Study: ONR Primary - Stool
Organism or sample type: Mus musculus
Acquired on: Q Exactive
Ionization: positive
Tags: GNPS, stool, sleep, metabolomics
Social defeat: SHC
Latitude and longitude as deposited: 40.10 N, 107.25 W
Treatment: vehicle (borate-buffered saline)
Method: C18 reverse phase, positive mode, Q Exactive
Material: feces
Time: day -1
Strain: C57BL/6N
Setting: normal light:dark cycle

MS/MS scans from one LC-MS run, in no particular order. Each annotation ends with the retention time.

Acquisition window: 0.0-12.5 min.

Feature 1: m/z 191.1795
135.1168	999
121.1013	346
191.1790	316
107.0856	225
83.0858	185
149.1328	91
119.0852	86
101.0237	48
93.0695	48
Ion formula C14H23+; adduct and structure open. (p = 1.00). It comes off at 5.5 min.
Peak formulas, by exact mass: m/z 191.1790 C14H23+ precursor; m/z 149.1328 C11H17+ loss of C3H6; m/z 135.1168 C10H15+ loss of C4H8; m/z 121.1013 C9H13+ loss of C5H10; m/z 119.0852 C9H11+ loss of C5H12; m/z 107.0856 C8H11+ loss of C6H12; m/z 93.0695 C7H9+ loss of C7H14; m/z 83.0858 C6H11+

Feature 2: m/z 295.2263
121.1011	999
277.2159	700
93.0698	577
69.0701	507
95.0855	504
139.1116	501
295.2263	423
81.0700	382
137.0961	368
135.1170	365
Ion formula C18H31O3+; adduct and structure open. (p = 0.99). It comes off at 5.1 min.
Peak formulas, by exact mass: m/z 295.2263 C18H31O3+ precursor; m/z 277.2159 C18H29O2+ loss of H2O; m/z 139.1116 C9H15O+; m/z 137.0961 C9H13O+; m/z 135.1170 C10H15+; m/z 121.1011 C9H13+; m/z 95.0855 C7H11+; m/z 93.0698 C7H9+; m/z 81.0700 C6H9+; m/z 69.0701 C5H9+

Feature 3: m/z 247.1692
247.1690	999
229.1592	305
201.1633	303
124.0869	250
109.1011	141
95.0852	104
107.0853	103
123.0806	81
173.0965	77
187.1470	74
Ion formula C16H23O2+; adduct and structure open. (p = 1.00). It comes off at 4.0 min.
Peak formulas, by exact mass: m/z 247.1690 C16H23O2+ precursor; m/z 229.1592 C16H21O+ loss of H2O; m/z 201.1633 C15H21+ loss of CH2O2; m/z 173.0965 C12H13O+ loss of C4H10O; m/z 123.0806 C8H11O+; m/z 109.1011 C8H13+; m/z 107.0853 C8H11+; m/z 95.0852 C7H11+

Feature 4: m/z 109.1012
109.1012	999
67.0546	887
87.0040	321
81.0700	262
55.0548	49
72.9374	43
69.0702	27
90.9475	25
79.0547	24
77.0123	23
Ion formula C8H13+; adduct and structure open. May be an in-source fragment. (p = 1.00). It comes off at 3.6 min.
Peak formulas, by exact mass: m/z 109.1012 C8H13+ precursor; m/z 81.0700 C6H9+ loss of C2H4; m/z 67.0546 C5H7+ loss of C3H6; m/z 55.0548 C4H7+ loss of C4H6

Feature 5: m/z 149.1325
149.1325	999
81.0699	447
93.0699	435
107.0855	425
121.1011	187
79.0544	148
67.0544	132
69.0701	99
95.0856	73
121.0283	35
Ion formula C11H17+; adduct and structure open. (p = 1.00). It comes off at 4.4 min.
Peak formulas, by exact mass: m/z 149.1325 C11H17+ precursor; m/z 121.1011 C9H13+ loss of C2H4; m/z 107.0855 C8H11+ loss of C3H6; m/z 95.0856 C7H11+ loss of C4H6; m/z 93.0699 C7H9+ loss of C4H8; m/z 81.0699 C6H9+ loss of C5H8; m/z 79.0544 C6H7+ loss of C5H10; m/z 69.0701 C5H9+ loss of C6H8; m/z 67.0544 C5H7+ loss of C6H10

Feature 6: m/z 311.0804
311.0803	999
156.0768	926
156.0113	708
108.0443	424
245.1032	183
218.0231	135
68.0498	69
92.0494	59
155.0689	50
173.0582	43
Putatively Sulfadimethoxine (C12H14N4O4S, [M+H]+): COc1cc(NS(=O)(=O)c2ccc(N)cc2)nc(OC)n1. It comes off at 3.6 min.
Peak formulas, by exact mass: m/z 311.0803 C12H15N4O4S+ precursor; m/z 245.1032 C12H13N4O2+ loss of H2O2S; m/z 218.0231 C6H8N3O4S+ from *S(=O)(=O)Nc1cc(OC)nc(OC)n1; m/z 156.0768 C6H10N3O2+ from *Nc1cc(OC)nc(OC)n1; m/z 156.0113 C6H6NO2S+ from *S(=O)(=O)c1ccc(N)cc1; m/z 108.0443 C6H6NO+; m/z 92.0494 C6H6N+ from *c1ccc(N)cc1

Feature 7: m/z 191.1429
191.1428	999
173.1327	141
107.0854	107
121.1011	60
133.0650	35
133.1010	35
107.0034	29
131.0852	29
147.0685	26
Ion formula C13H19O+; adduct and structure open. (p = 1.00). It comes off at 2.6 min.
Peak formulas, by exact mass: m/z 191.1428 C13H19O+ precursor; m/z 173.1327 C13H17+ loss of H2O; m/z 133.1010 C10H13+ loss of C3H6O; m/z 133.0650 C9H9O+ loss of C4H10; m/z 131.0852 C10H11+ loss of C3H8O; m/z 121.1011 C9H13+ loss of C4H6O; m/z 107.0854 C8H11+ loss of C5H8O

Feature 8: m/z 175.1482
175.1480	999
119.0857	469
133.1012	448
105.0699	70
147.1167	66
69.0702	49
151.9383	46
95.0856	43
Ion formula C13H19+; adduct and structure open. (p = 1.00). It comes off at 3.1 min.
Peak formulas, by exact mass: m/z 175.1480 C13H19+ precursor; m/z 147.1167 C11H15+ loss of C2H4; m/z 133.1012 C10H13+ loss of C3H6; m/z 119.0857 C9H11+ loss of C4H8; m/z 105.0699 C8H9+ loss of C5H10; m/z 95.0856 C7H11+ loss of C6H8; m/z 69.0702 C5H9+

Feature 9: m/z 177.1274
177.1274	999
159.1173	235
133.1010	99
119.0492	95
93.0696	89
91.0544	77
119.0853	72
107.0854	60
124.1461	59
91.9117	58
Ion formula C12H17O+; adduct and structure open. (p = 0.99). It comes off at 4.4 min.
Candidates for C12H16O [M+H]+, with the chance of each: tetracyclo[5.4.1.04,12.09,12]dodecan-6-one, O=C1CC2CCC3CCC4CC1C324 (0.24); something else (0.76)
Peak formulas, by exact mass: m/z 177.1274 C12H17O+ precursor; m/z 159.1173 C12H15+ loss of H2O; m/z 133.1010 C10H13+ loss of C2H4O; m/z 119.0853 C9H11+ loss of C3H6O; m/z 119.0492 C8H7O+ loss of C4H10; m/z 107.0854 C8H11+ loss of C4H6O; m/z 93.0696 C7H9+ loss of C5H8O; m/z 91.0544 C7H7+ loss of C5H10O

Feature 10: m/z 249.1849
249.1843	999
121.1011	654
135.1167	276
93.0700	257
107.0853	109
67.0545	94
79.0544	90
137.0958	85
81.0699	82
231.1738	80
Ion formula C16H25O2+; adduct and structure open. (p = 1.00). It comes off at 4.4 min.
Peak formulas, by exact mass: m/z 249.1843 C16H25O2+ precursor; m/z 231.1738 C16H23O+ loss of H2O; m/z 137.0958 C9H13O+; m/z 135.1167 C10H15+; m/z 121.1011 C9H13+; m/z 107.0853 C8H11+; m/z 93.0700 C7H9+; m/z 81.0699 C6H9+; m/z 79.0544 C6H7+; m/z 67.0545 C5H7+

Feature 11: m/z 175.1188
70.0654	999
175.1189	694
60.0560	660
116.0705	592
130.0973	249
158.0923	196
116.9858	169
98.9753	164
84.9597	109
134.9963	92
[M+H]+ of C6H14N4O2. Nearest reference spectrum Arginine, N=C(N)NCCCC(N)C(=O)O; the fit is partial, so an isomer is as likely. (Carboxylic acids and derivatives). It comes off at 0.3 min.
Peak formulas, by exact mass: m/z 175.1189 C6H15N4O2+ precursor; m/z 158.0923 C6H12N3O2+ loss of NH3; m/z 130.0973 C5H12N3O+ loss of CH3NO; m/z 116.0705 C5H10NO2+ loss of CH5N3; m/z 70.0654 C4H8N+
